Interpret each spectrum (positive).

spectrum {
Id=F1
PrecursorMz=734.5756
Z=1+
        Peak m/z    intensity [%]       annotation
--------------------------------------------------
         184.072                5
         282.277                8      C18H36NO+
         536.501                9     C34H66NO3+
         554.511               51     C34H68NO4+
         572.522              100     C34H70NO5+
         715.570                6
         734.571               63 C40H80NO10+ precursor
}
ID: Ion formula C40H80NO10+; adduct and structure open. (p = 1.00). RT 5.7 min.

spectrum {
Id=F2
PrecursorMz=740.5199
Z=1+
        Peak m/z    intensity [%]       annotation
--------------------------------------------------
         184.073               26     C5H15NO4P+
         599.501              100      C39H67O4+
         729.587               29
}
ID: Ion formula C41H75NO8P+; adduct and structure open. Class: Glycerophospholipids. (p = 0.95). RT 6.1 min.

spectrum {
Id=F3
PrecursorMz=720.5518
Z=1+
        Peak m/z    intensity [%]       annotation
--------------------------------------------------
         184.072              100     C5H15NO4P+
         185.076               25
         186.078               12
}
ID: [M+H]+ of PC 31:0, C39H78NO8P (rule-based lipid annotation). Only the total of carbons and double bonds is known. RT 6.3 min.

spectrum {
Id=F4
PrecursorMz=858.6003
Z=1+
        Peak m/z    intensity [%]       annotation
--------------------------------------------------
         184.072               25     C5H15NO4P+
         185.076                2
         810.587               31
         858.597              100 C50H85NO8P+ precursor
}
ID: Fragments are those of a phosphatidylcholine. Mass fits PC 42:8, C50H84NO8P, as [M+H]+. Sum composition; the individual chains are not resolved. RT 6.5 min.

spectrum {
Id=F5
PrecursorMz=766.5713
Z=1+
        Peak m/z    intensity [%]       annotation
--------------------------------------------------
         184.073               24     C5H15NO4P+
         385.273                2
         526.327                1    C28H49NO6P+
         625.518               24
         748.524                2
         764.116                1
         766.568              100 C44H81NO7P+ precursor
}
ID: Level 3: PC O-36:5 | C44H80NO7P | [M+H]+. Only the total of carbons and double bonds is known. RT 6.6 min.

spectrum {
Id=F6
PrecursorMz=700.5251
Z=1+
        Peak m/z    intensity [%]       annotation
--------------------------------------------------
         337.272               66      C21H37O3+
         364.259               26    C18H39NO4P+
         460.281                4    C23H43NO6P+
         559.505               17      C37H67O3+
         700.525              100 C39H75NO7P+ precursor
}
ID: Ion formula C39H75NO7P+; adduct and structure open. Class: Glycerophospholipids. (p = 1.00). RT 6.8 min.

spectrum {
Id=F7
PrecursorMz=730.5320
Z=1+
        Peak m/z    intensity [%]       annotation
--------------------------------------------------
         337.272               74      C21H37O3+
         364.259               28    C18H39NO4P+
         559.507               19      C37H67O3+
         589.517               70      C38H69O4+
         700.524              100 C39H75NO7P+ (CH2O lost)
         730.538               52 C40H77NO8P+ precursor
}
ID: Likely formula C40H76NO8P ([M+H]+, ion C40H77NO8P+). (p = 0.95). RT 6.8 min.

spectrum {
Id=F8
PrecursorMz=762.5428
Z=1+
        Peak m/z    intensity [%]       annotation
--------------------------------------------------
         125.000                4       C2H6O4P+
         184.073              100     C5H15NO4P+
         185.076               41
         186.077               18
         760.148                8
}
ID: ether phosphatidylcholine; PC O-36:7; C44H76NO7P; [M+H]+. Sum composition; the individual chains are not resolved. RT 6.8 min.

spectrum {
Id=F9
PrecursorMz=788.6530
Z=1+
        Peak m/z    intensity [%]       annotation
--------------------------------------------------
         125.000                4       C2H6O4P+
         184.072              100     C5H15NO4P+
         185.075               39
         186.077               18
         786.077                9
}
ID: Level 3: PC O-37:1 | C45H90NO7P | [M+H]+. Only the total of carbons and double bonds is known. RT 6.9 min.

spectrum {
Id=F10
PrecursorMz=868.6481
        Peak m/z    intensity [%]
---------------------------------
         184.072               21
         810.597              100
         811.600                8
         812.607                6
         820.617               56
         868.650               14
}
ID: Unknown. RT 6.9 min.

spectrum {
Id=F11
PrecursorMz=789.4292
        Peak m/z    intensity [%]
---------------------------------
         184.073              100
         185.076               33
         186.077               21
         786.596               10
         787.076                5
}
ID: Unknown. RT 7.0 min.

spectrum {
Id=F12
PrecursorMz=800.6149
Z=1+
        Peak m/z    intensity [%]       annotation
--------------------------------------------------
         184.073              100     C5H15NO4P+
         185.076               10
         389.303               20      C25H41O3+
         392.292                6
         639.566               28
         780.586               69
}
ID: Ion formula C45H87NO8P+; adduct and structure open. (p = 0.96). RT 7.7 min.

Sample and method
Source: Mus musculus
Material: plasma
Treatment: maternal control diet plus BPA
Time: 10 months
Project: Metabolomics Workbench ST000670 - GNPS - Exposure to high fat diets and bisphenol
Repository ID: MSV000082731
